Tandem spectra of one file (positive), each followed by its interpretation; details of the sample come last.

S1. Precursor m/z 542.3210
strong (>30%): 483.2468 [C23H41NaO7P+ (loss of C3H9N)]
medium (5-30%): 104.1083 [C5H14NO+] 146.9833 [C2H5NaO4P+] 337.2721 [C19H38NaO3+] 484.2522 542.3220 [C26H50NNaO7P+ precursor]
weak (<5%): 105.1114 338.2752 359.2581 485.2538 502.3242
Ion C26H50NNaO7P+, likely [M+Na]+ of C26H50NO7P; structure open. Likely class: Glycerophospholipids. Observed at 5.8 min.

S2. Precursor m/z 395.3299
strong (>30%): 145.1025 [C11H13+] 157.1026 [C12H13+] 159.1173 [C12H15+] 171.1181 [C13H15+] 183.1179 [C14H15+] 185.1328 [C14H17+] 195.1183 [C15H15+] 197.1338 [C15H17+ (loss of C13H26O)] 199.1482 [C15H19+ (loss of C13H24O)] 209.1323 [C16H17+ (loss of C12H26O)] 211.1481 [C16H19+ (loss of C12H24O)] 213.1642 [C16H21+ (loss of C12H22O)] 223.1491 [C17H19+ (loss of C11H24O)] 225.1644 [C17H21+ (loss of C11H22O)] 251.1800 [C19H23+ (loss of C9H20O)] 253.1947 [C19H25+ (loss of C9H18O)] 293.2259 [C22H29+ (loss of C6H14O)] 377.3183 395.3294 [C28H43O+ precursor]
medium (5-30%): 95.0874 109.1030 133.1014 [C10H13+] 143.0861 [C11H11+] 155.0858 [C12H11+] 169.1017 [C13H13+] 181.1025 [C14H13+] 184.1233 187.1474 196.1230 212.1503 229.1586 [C16H21O+ (loss of C12H22)] 237.1626 252.1851 269.1898 [C19H25O+ (loss of C9H18)] 307.2422 [C23H31+ (loss of C5H12O)] 311.2390 [C22H31O+ (loss of C6H12)]
The ion is C28H43O+. Likely class: Steroids and steroid derivatives. Observed at 8.0 min.
Possible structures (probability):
- 0.22 Cerevisterol, CC(C)C(C)C=CC(C)C1CCC2C3=CC(O)C4(O)CC(O)CCC4(C)C3CCC21C as [M+H-2H2O]+
- 0.14 ergosta-5,7,22,24(28)-tetraen-3beta-ol, C=C(C=CC(C)C1CCC2C3=CC=C4CC(O)CCC4(C)C3CCC21C)C(C)C as [M+H]+
- 0.06 2beta,3beta,12alpha-trihydroxyergosta-7,22-diene, CC(C)C(C)C=CC(C)C1CCC2C3=CCC4CC(O)C(O)CC4(C)C3CC(O)C21C as [M+H-2H2O]+
- 0.58 not listed

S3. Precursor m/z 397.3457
strong (>30%): 145.1018 [C11H13+] 157.1013 [C12H13+] 159.1168 [C12H15+] 169.1012 [C13H13+] 171.1188 183.1187 [C14H15+] 185.1346 197.1318 [C15H17+] 199.1471 211.1487 [C16H19+ (loss of C12H26O)] 213.1641 [C16H21+ (loss of C12H24O)] 225.1634 [C17H21+ (loss of C11H24O)] 239.1794 [C18H23+ (loss of C10H22O)] 253.1942 379.3324
medium (5-30%): 131.0855 [C10H11+] 135.1166 [C10H15+] 143.0880 147.1162 155.0853 [C12H11+] 173.1312 187.1484 [C14H19+] 195.1176 [C15H15+] 196.1217 198.1370 200.1541 210.1390 212.1559 [C16H20+•] 215.1477 226.1682 227.1814 [C17H23+ (loss of C11H22O)] 229.1564 252.1836 337.2940 380.3394 397.3459 [C28H45O+ precursor]
The ion is C28H45O+. Likely class: Steroids and steroid derivatives. Observed at 8.3 min.

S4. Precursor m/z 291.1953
strong (>30%): 175.1110 245.1904 [C17H25O+ (loss of CH2O2)]
medium (5-30%): 105.0734 107.0863 [C8H11+ (loss of C10H16O3)] 109.0669 119.0860 [C9H11+ (loss of C9H16O3)] 121.0666 123.0445 [C7H7O2+ (loss of C11H20O)] 123.0804 [C8H11O+ (loss of C10H16O2)] 123.1159 125.0972 [C8H13O+ (loss of C10H14O2)] 129.0724 134.1055 139.0758 [C8H11O2+ (loss of C10H16O)] 145.1028 147.1169 [C11H15+ (loss of C7H12O3)] 151.1144 157.1029 161.0972 [C11H13O+ (loss of C7H14O2)] 161.1328 [C12H17+ (loss of C6H10O3)] 163.1140 165.0929 176.1166 177.1258 179.1075 [C11H15O2+ (loss of C7H12O)] 202.1082 203.1060 207.1045 209.1193 [C12H17O3+ (loss of C6H10)] 221.1183 [C13H17O3+ (loss of C5H10)] 246.1928 291.1962 [C18H27O3+ precursor]
weak (<5%): 173.0913 193.1226 [C12H17O2+ (loss of C6H10O)] 203.1829 217.1986
The ion is C18H27O3+. Observed at 5.8 min.

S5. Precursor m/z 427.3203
strong (>30%): 105.0716 107.0880 133.1023 [C10H13+] 145.1011 [C11H13+] 159.1182 [C12H15+] 161.1328 [C12H17+] 173.0973 [C12H13O+] 173.1327 [C13H17+] 175.1115 [C12H15O+] 183.1176 [C14H15+] 185.1348 187.1118 [C13H15O+] 191.1060 [C12H15O2+] 195.1220 199.1487 [C15H19+] 201.1272 [C14H17O+] 237.1646 [C18H21+ (loss of C10H22O3)] 265.1621 267.1753 [C19H23O+ (loss of C9H20O2)] 285.1815 363.3049 [C27H39+ (loss of CH2O2 + H2O)] 381.3115 391.2994 [C28H39O+ (loss of 2 H2O)] 409.3101 [C28H41O2+ (loss of H2O)]
medium (5-30%): 131.0861 [C10H11+] 143.0850 [C11H11+] 147.1179 [C11H15+] 163.1106 169.1035 197.1308 209.1338 [C16H17+] 227.1417 239.1791 [C18H23+ (loss of C10H20O3)] 253.1617 255.1711 427.3210 [C28H43O3+ precursor]
The ion is C28H43O3+. Likely class: Steroids and steroid derivatives. Observed at 6.8 min.

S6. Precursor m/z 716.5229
strong (>30%): 575.5026 [C37H67O4+ (loss of C2H8NO4P)] 576.5079
medium (5-30%): 95.0866 [C7H11+] 109.1030 239.2364 [C16H31O+] 263.2388 [C18H31O+] 282.2779 306.2798 [C20H36NO+] 337.2735 [C21H37O3+] 577.5100
weak (<5%): 123.1185 133.1025 137.1364 151.1480 175.1498 189.1660 240.2393 313.2730 338.2761
phosphatidylethanolamine; PE 34:2; C39H74NO8P; [M+H]+. Sum composition; the individual chains are not resolved. Observed at 7.8 min.

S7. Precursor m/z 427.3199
strong (>30%): 107.0853 [C8H11+] 133.1019 [C10H13+] 143.0856 [C11H11+] 145.1017 [C11H13+] 157.1020 [C12H13+] 159.1181 [C12H15+] 171.1172 [C13H15+] 173.0981 183.1175 [C14H15+] 187.1119 [C13H15O+] 191.1088 199.1477 [C15H19+] 255.1747 [C18H23O+ (loss of C10H20O2)] 267.1754 [C19H23O+ (loss of C9H20O2)] 285.1844 [C19H25O2+ (loss of C9H18O)] 409.3087 [C28H41O2+ (loss of H2O)] 427.3152
medium (5-30%): 95.0885 105.0711 [C8H9+] 109.1025 [C8H13+] 119.0869 [C9H11+] 147.1172 [C11H15+] 161.0981 161.1335 [C12H17+] 169.1030 173.1321 [C13H17+] 195.1178 [C15H15+] 197.1316 201.1290 [C14H17O+] 203.1076 [C13H15O2+] 209.1299 225.1643 [C17H21+] 227.1418 237.1654 [C18H21+ (loss of C10H22O3)] 283.1691 [C19H23O2+ (loss of C9H20O)] 286.1863
The ion is best explained as C28H43O3+. Observed at 7.4 min.

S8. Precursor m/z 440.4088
strong (>30%): 283.2629 [C18H35O2+ (loss of C9H19NO)] 340.3207 [C21H42NO2+ (loss of C6H12O)] 440.4092 [C27H54NO3+ precursor]
medium (5-30%): 102.0932 284.2657 300.2888 [C18H38NO2+ (loss of C9H16O)] 341.3249
weak (<5%): 123.1191 285.2688 301.2946 384.3433
Ion C27H54NO3+, likely [M+H]+ of C27H53NO3; structure open. Observed at 6.7 min.
Possible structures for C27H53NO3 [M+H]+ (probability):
- 0.20 CCCCCCCCCCCCCCCC(=O)OCCN1C(C)(C)CC(O)CC1(C)C (in silico)
- 0.80 not listed

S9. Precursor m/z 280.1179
strong (>30%): 178.0502 [C9H8NO3+ (loss of C5H10O2)] 192.0660 [C10H10NO3+ (loss of C4H8O2)] 234.1129 [C13H16NO3+ (loss of CH2O2)]
medium (5-30%): 166.0504 [C8H8NO3+ (loss of C6H10O2)] 179.0540 193.0698 235.1153
Ion C14H18NO5+, likely [M+H]+ of C14H17NO5; structure open. Likely class: Carboxylic acids and derivatives. Observed at 3.5 min.
Possible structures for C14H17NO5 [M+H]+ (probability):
- 0.22 CC(C)CC(C(=O)O)N1Cc2c(O)cc(O)cc2C1=O (in silico)
- 0.78 not listed

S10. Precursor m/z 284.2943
strong (>30%): 284.2939 [C18H38NO+ precursor]
medium (5-30%): 266.2838 [C18H36N+ (loss of H2O)]
weak (<5%): 95.0886 96.0879 97.1036 98.0984 99.1038 107.0656 109.1043 111.1198 112.1130 [C7H14N+ (loss of C11H24O)] 119.0675 126.1272 [C8H16N+ (loss of C10H22O)] 140.1462 152.1487 168.1751 [C11H22N+ (loss of C7H16O)] 182.1936 184.2059 [C12H26N+ (loss of C6H12O)] 196.2059 210.2231 [C14H28N+ (loss of C4H10O)] 212.2378 224.2336 238.2536 [C16H32N+ (loss of C2H6O)] 243.2454 252.2661 267.2892
Ion C18H38NO+, likely [M+H]+ of C18H37NO; structure open. Observed at 8.5 min.
Possible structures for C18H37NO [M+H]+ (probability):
- 0.32 N-octadecylidenehydroxylamine, CCCCCCCCCCCCCCCCCC=NO
- 0.13 N-octadecan-2-ylidenehydroxylamine, CCCCCCCCCCCCCCCCC(C)=NO
- 0.55 not listed

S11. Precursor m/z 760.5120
strong (>30%): 184.0732 575.5016 [C37H67O4+ (loss of C3H8NO6P)] 576.5051
medium (5-30%): 95.0883 109.1006 [C8H13+] 175.1496 [C13H19+] 239.2357 263.2373 [C18H31O+] 313.2734 [C19H37O3+] 337.2699 350.2696 [C21H36NO3+] 577.5046
weak (<5%): 104.1095 111.1204 121.1031 123.1185 135.1187 137.1340 149.1344 155.0113 163.1466 173.0189 185.0761 245.2288 264.2397 279.2274 319.2597 338.2758 393.2414
Fragments are those of a phosphatidylserine. Mass fits PS 34:2, C40H74NO10P, as [M+H]+. Only the total of carbons and double bonds is known. Observed at 8.4 min.

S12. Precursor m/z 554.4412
strong (>30%): 283.2630 [C18H35O2+] 340.3210 [C21H42NO2+]
medium (5-30%): 102.0930 123.1181 [C9H15+] 284.2667 299.1943 341.3233 554.4399 [C32H60NO6+ precursor]
weak (<5%): 115.0400 300.2903 342.3304 366.3345
The ion is C32H60NO6+. Likely class: Fatty Acyls. Observed at 7.2 min.

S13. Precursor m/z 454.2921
strong (>30%): 313.2741 [C19H37O3+ (loss of C2H8NO4P)]
medium (5-30%): 282.2797 [C18H36NO+ (loss of C3H9O6P)] 314.2778
weak (<5%): 95.0864 109.1042 155.0095 173.0213 216.0662 239.2444 283.2797
Fragments are those of a lysophosphatidylethanolamine. Mass fits LPE 16:0, C21H44NO7P, as [M+H]+. Observed at 6.0 min.

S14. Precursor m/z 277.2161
strong (>30%): 277.2167 [C18H29O2+ precursor]
medium (5-30%): 95.0503 [C6H7O+ (loss of C12H22O)] 95.0880 105.0712 [C8H9+ (loss of C10H20O2)] 107.0503 [C7H7O+ (loss of C11H22O)] 107.0871 109.1006 [C8H13+ (loss of C10H16O2)] 119.0876 121.1030 123.0785 129.0703 [C10H9+ (loss of C8H20O2)] 131.0868 [C10H11+ (loss of C8H18O2)] 132.0937 [C10H12+•] 133.1021 [C10H13+ (loss of C8H16O2)] 135.1173 [C10H15+ (loss of C8H14O2)] 143.0871 [C11H11+ (loss of C7H18O2)] 147.0804 [C10H11O+ (loss of C8H18O)] 147.1181 [C11H15+ (loss of C7H14O2)] 149.1345 157.1013 161.1346 175.1487 [C13H19+ (loss of C5H10O2)] 177.1279 [C12H17O+ (loss of C6H12O)] 179.1424 [C12H19O+ (loss of C6H10O)] 185.1284 217.1933 259.2022
weak (<5%): 113.0957 [C7H13O+ (loss of C11H16O)] 121.0634 133.0613 135.0795 151.1116 [C10H15O+ (loss of C8H14O)] 187.1441 203.1419 207.1350 241.1929
The ion is C18H29O2+. Observed at 6.3 min.

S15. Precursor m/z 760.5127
strong (>30%): 575.5012 576.5037
medium (5-30%): 95.0846 123.1184 135.1189 184.0742 239.2357 263.2374 [C18H31O+] 313.2701 337.2758 [C21H37O3+] 350.2698 [C21H36NO3+] 577.5214 [C37H69O4+ (loss of C3H6NO6P)]
weak (<5%): 97.1019 109.0997 149.1324 155.0155 161.1319 173.0235 175.1452 185.0784 185.9929 189.1661 245.2284 264.2369 319.2607 326.2707 [C19H36NO3+] 351.2765 393.2422 481.2859
[M+H]+ of PS 34:2, C40H74NO10P (rule-based lipid annotation). Observed at 8.5 min.

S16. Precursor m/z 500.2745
strong (>30%): 337.2732
medium (5-30%): 120.9672 164.0085 [C2H8NNaO4P+] 195.0035 [C3H9NaO6P+] 338.2761 359.2569 [C21H36NaO3+ (loss of C2H8NO4P)] 457.2337 [C21H39NaO7P+ (loss of C2H5N)] 473.1984 474.1992
weak (<5%): 95.0873 109.0995 133.1022 228.9775 263.2342 455.1838 458.2388 500.2701
Lipid LPE 18:2 (C23H44NO7P, [M+Na]+); chains and positions are not fixed. Observed at 5.7 min.

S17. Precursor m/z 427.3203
strong (>30%): 107.0884 135.1177 [C10H15+] 143.0874 145.1023 [C11H13+] 157.1027 [C12H13+] 171.1178 [C13H15+] 173.0975 [C12H13O+] 183.1169 [C14H15+] 185.1338 [C14H17+] 191.1063 [C12H15O2+] 195.1167 [C15H15+] 197.1353 199.1495 [C15H19+] 202.1076 213.1296 [C15H17O+] 225.1272 [C16H17O+] 225.1616 227.1436 [C16H19O+] 237.1647 [C18H21+ (loss of C10H22O3)] 239.1777 267.1740 [C19H23O+ (loss of C9H20O2)] 283.1688 [C19H23O2+ (loss of C9H20O)] 311.2932 363.2658 368.3516 391.2994 [C28H39O+ (loss of 2 H2O)] 409.3073
medium (5-30%): 105.0714 [C8H9+] 131.0856 [C10H11+] 159.1201 161.1313 203.1098 209.1326 [C16H17+] 211.1489 [C16H19+] 249.1647 285.1827
The ion is C28H43O3+. Likely class: Steroids and steroid derivatives. Observed at 7.1 min.

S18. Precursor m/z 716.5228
strong (>30%): 575.5032 [C37H67O4+ (loss of C2H8NO4P)] 576.5066
medium (5-30%): 239.2368 [C16H31O+] 263.2374 [C18H31O+] 306.2787 [C20H36NO+] 577.5112
weak (<5%): 95.0881 109.1019 [C8H13+] 245.2287 282.2779 313.2737 [C19H37O3+] 337.2713
Lipid: PE 34:2 (C39H74NO8P, [M+H]+). Observed at 7.8 min.

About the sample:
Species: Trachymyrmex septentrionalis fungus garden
Mass spectrometer: maXis
Sample: extract: dichloromethane:methanol 2:1; method: C18 reversed phase, ESI positive, maXis Q-TOF; material: fungus garden
Dataset: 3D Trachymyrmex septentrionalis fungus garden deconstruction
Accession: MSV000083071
